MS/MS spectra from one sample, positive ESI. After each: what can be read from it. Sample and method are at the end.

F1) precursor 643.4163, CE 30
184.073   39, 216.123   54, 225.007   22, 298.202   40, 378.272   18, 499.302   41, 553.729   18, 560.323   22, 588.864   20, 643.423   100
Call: Unassigned. Eluted at 1.1 min.

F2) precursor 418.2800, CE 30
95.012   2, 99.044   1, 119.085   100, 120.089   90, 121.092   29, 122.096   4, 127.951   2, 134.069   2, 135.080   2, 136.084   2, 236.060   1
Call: Unknown. Eluted at 1.1 min.

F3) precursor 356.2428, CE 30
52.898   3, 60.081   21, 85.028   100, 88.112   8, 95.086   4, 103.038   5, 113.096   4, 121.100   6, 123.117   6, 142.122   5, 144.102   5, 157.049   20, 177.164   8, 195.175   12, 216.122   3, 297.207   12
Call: The ion is C19H34NO5+. Class: Fatty Acyls. Eluted at 1.1 min.
Annotated peaks: 60.081 = C3H10N+; 85.028 = C4H5O2+; 88.112 = C5H14N+; 95.086 = C7H11+; 103.038 = C4H7O3+; 121.100 = C9H13+; 123.117 = C9H15+; 142.122 = C8H16NO+; 144.102 = C7H14NO2+; 157.049 = C7H9O4+; 177.164 = C13H21+; 195.175 = C13H23O+

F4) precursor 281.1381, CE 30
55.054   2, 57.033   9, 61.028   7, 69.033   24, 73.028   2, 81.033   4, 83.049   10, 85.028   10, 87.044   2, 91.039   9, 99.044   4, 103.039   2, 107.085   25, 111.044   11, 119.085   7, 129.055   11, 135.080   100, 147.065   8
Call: The ion is C15H21O5+. Eluted at 1.2 min.
Structure candidates for C15H22O6 [M+H-H2O]+, most likely first: Cc1ccc(C2OC(CO)C(O)C(C(O)CO)O2)cc1C, p=0.27; Cc1ccc(C2OCC(O)C(C(O)C(O)CO)O2)cc1C, p=0.09; Cc1ccc(C2OCC(O)C(C(O)C(O)CO)O2)c(C)c1, p=0.07; not listed, p=0.57
Annotated peaks: 57.033 = C3H5O+; 61.028 = C2H5O2+; 69.033 = C4H5O+; 83.049 = C5H7O+; 85.028 = C4H5O2+; 91.039 = C3H7O3+; 99.044 = C5H7O2+; 107.085 = C8H11+; 111.044 = C6H7O2+; 119.085 = C9H11+; 129.055 = C6H9O3+; 135.080 = C9H11O+; 147.065 = C6H11O4+

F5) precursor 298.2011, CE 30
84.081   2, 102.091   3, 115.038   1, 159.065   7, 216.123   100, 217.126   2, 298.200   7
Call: The ion is C16H28NO4+. Eluted at 1.2 min.
Annotated peaks: 159.065 = C7H11O4+; 216.123 = C10H18NO4+ loss of C6H10; 298.200 = C16H28NO4+ (precursor)

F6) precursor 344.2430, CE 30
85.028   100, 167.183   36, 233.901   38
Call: The ion is C18H34NO5+. Eluted at 1.2 min.
Annotated peaks: 85.028 = C4H5O2+

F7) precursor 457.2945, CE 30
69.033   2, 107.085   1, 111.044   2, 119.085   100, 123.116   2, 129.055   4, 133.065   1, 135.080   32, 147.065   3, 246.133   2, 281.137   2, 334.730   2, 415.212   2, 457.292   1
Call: Formula only (level 4): ion C28H41O5+; adduct uncertain. Eluted at 1.2 min.
Annotated peaks: 119.085 = C9H11+; 135.080 = C9H11O+; 457.292 = C28H41O5+ (precursor)

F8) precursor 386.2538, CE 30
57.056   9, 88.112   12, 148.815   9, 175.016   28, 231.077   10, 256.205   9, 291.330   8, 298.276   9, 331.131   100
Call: No confident match or formula. Eluted at 1.2 min.

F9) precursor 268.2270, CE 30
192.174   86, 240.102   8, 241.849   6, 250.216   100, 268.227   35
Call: The ion is C16H30NO2+. Eluted at 1.2 min.
Annotated peaks: 192.174 = C13H22N+ loss of C3H8O2; 250.216 = C16H28NO+ loss of H2O; 268.227 = C16H30NO2+ (precursor)

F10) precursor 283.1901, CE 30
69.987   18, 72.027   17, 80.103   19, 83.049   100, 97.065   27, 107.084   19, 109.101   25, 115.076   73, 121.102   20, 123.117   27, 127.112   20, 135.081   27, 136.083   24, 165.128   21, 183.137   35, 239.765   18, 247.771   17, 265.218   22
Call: The ion is C16H27O4+. Eluted at 1.2 min.
Annotated peaks: 83.049 = C5H7O+; 97.065 = C6H9O+; 107.084 = C8H11+; 109.101 = C8H13+; 115.076 = C6H11O2+; 121.102 = C9H13+; 123.117 = C9H15+; 127.112 = C8H15O+; 135.081 = C9H11O+; 165.128 = C11H17O+; 183.137 = C11H19O2+

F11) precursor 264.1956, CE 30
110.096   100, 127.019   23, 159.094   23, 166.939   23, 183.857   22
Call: The ion is C16H26NO2+. Eluted at 1.2 min.
Annotated peaks: 110.096 = C7H12N+

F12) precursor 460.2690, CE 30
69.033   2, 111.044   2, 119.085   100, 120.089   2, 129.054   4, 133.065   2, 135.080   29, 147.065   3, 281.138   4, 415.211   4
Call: The ion is best explained as C26H38NO6+. Eluted at 1.2 min.
Annotated peaks: 119.085 = C9H11+; 129.054 = C6H9O3+; 135.080 = C9H11O+; 281.138 = C15H21O5+

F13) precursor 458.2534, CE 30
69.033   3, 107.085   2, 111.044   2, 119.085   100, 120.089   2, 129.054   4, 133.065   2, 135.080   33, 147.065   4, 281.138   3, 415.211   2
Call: Formula only (level 4): ion C26H36NO6+; adduct uncertain. Eluted at 1.2 min.
Annotated peaks: 119.085 = C9H11+; 135.080 = C9H11O+

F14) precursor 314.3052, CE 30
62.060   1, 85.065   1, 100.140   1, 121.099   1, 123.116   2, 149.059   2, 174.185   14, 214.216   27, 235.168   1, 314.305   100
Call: Ion C19H40NO2+, likely [M+H]+ of C19H39NO2; structure open. Eluted at 1.2 min.
Annotated peaks: 62.060 = C2H8NO+; 85.065 = C5H9O+; 123.116 = C9H15+; 174.185 = C10H24NO+; 214.216 = C13H28NO+; 314.305 = C19H40NO2+ (precursor)

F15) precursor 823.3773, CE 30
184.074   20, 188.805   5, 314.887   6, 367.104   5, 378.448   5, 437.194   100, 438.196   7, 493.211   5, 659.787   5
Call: No confident match or formula. Eluted at 1.3 min.

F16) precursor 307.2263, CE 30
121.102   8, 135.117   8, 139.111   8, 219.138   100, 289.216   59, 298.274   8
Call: Ion C19H31O3+, likely [M+H]+ of C19H30O3; structure open. Eluted at 1.3 min.
Annotated peaks: 135.117 = C10H15+; 139.111 = C9H15O+; 219.138 = C14H19O2+ loss of C5H12O; 289.216 = C19H29O2+ loss of H2O

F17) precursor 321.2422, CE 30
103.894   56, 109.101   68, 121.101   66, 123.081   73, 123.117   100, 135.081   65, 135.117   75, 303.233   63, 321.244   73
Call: Unassigned. Eluted at 1.3 min.

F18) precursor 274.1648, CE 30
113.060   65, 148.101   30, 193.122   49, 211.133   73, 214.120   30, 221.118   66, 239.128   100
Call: Ion C13H24NO5+, likely [M+NH4]+ of C13H20O5; structure open. Eluted at 1.3 min.
Annotated peaks: 113.060 = C6H9O2+; 193.122 = C12H17O2+ loss of CH7NO3; 211.133 = C12H19O3+ loss of CH5NO2; 221.118 = C13H17O3+ loss of 2 H2O + NH3; 239.128 = C13H19O4+ loss of H2O + NH3

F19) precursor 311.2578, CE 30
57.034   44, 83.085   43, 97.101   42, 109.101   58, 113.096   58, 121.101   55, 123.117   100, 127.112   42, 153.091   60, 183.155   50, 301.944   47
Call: The ion is C19H35O3+. Eluted at 1.3 min.
Structure candidates for C19H34O3 [M+H]+, most likely first: CCC(C)CC(C)CC(C)CC(C)C1=C(C)C(=O)C(C)(O)O1, p=0.15; [(E,5S,9S)-5,9-diethyl-3-oxotridec-10-en-5-yl] acetate, CCC=CC(CC)CCCC(CC)(CC(=O)CC)OC(C)=O, p=0.05; not listed, p=0.80
Annotated peaks: 57.034 = C3H5O+; 83.085 = C6H11+; 97.101 = C7H13+; 109.101 = C8H13+; 113.096 = C7H13O+; 121.101 = C9H13+; 123.117 = C9H15+; 127.112 = C8H15O+; 153.091 = C9H13O2+

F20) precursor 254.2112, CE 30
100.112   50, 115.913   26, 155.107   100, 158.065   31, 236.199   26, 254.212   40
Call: The ion is C15H28NO2+. Eluted at 1.3 min.
Annotated peaks: 100.112 = C6H14N+; 155.107 = C9H15O2+ loss of C6H13N; 236.199 = C15H26NO+ loss of H2O; 254.212 = C15H28NO2+ (precursor)

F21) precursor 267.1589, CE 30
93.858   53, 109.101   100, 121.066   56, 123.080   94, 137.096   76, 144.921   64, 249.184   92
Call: The ion is C15H23O4+. Eluted at 1.4 min.
Annotated peaks: 109.101 = C8H13+; 123.080 = C8H11O+; 137.096 = C9H13O+

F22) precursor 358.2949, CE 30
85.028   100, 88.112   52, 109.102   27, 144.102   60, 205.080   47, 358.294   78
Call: The ion is C20H40NO4+. Class: Fatty Acyls. Eluted at 1.4 min.
Annotated peaks: 85.028 = C4H5O2+; 88.112 = C5H14N+; 109.102 = C8H13+; 144.102 = C7H14NO2+; 358.294 = C20H40NO4+ (precursor)

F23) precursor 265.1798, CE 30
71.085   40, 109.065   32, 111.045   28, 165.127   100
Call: The ion is C16H25O3+. Eluted at 1.4 min.
Annotated peaks: 71.085 = C5H11+; 109.065 = C7H9O+; 111.045 = C6H7O2+; 165.127 = C11H17O+

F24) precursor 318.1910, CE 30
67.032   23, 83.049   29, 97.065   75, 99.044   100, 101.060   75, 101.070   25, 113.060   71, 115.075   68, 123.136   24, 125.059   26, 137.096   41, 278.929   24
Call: Tentative composition C15H28NO6+. Eluted at 1.4 min.
Annotated peaks: 83.049 = C5H7O+; 97.065 = C6H9O+; 99.044 = C5H7O2+; 101.060 = C5H9O2+; 113.060 = C6H9O2+; 115.075 = C6H11O2+; 125.059 = C7H9O2+; 137.096 = C9H13O+

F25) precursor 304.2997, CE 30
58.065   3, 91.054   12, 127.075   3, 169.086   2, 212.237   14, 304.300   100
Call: The ion is C21H38N+. Class: Benzene and substituted derivatives. Eluted at 1.4 min.
Annotated peaks: 58.065 = C3H8N+; 91.054 = C7H7+; 212.237 = C14H30N+ loss of C7H8; 304.300 = C21H38N+ (precursor)

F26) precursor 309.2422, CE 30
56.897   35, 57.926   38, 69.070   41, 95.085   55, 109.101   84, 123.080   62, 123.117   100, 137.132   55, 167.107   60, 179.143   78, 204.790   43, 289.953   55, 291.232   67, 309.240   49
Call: The ion is C19H33O3+. Possibly formed in the source. Eluted at 1.4 min.
Annotated peaks: 69.070 = C5H9+; 95.085 = C7H11+; 109.101 = C8H13+; 123.080 = C8H11O+; 123.117 = C9H15+; 137.132 = C10H17+; 167.107 = C10H15O2+; 179.143 = C12H19O+; 291.232 = C19H31O2+ loss of H2O; 309.240 = C19H33O3+ (precursor)

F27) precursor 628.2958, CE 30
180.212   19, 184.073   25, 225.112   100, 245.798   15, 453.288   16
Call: No annotation. Eluted at 1.5 min.

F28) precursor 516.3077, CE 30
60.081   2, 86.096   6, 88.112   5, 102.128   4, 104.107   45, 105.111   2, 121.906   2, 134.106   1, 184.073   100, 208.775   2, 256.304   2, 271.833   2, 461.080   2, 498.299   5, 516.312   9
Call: lysophosphatidylcholine; LPC 18:4; C26H46NO7P; [M+H]+. Eluted at 1.5 min.
Annotated peaks: 86.096 = C5H12N+; 88.112 = C5H14N+; 102.128 = C6H16N+; 104.107 = C5H14NO+; 184.073 = C5H15NO4P+; 516.312 = C26H47NO7P+ (precursor)

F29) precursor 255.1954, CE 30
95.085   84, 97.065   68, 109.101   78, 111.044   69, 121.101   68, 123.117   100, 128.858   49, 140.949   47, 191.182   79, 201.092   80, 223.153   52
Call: The ion is C15H27O3+. Eluted at 1.6 min.
Annotated peaks: 95.085 = C7H11+; 97.065 = C6H9O+; 109.101 = C8H13+; 111.044 = C6H7O2+; 121.101 = C9H13+; 123.117 = C9H15+

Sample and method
Acquired on: Thermo Orbitrap ID-X Tribrid
Run type: pooled QC
Method: positive mode lipidomics, C18
Run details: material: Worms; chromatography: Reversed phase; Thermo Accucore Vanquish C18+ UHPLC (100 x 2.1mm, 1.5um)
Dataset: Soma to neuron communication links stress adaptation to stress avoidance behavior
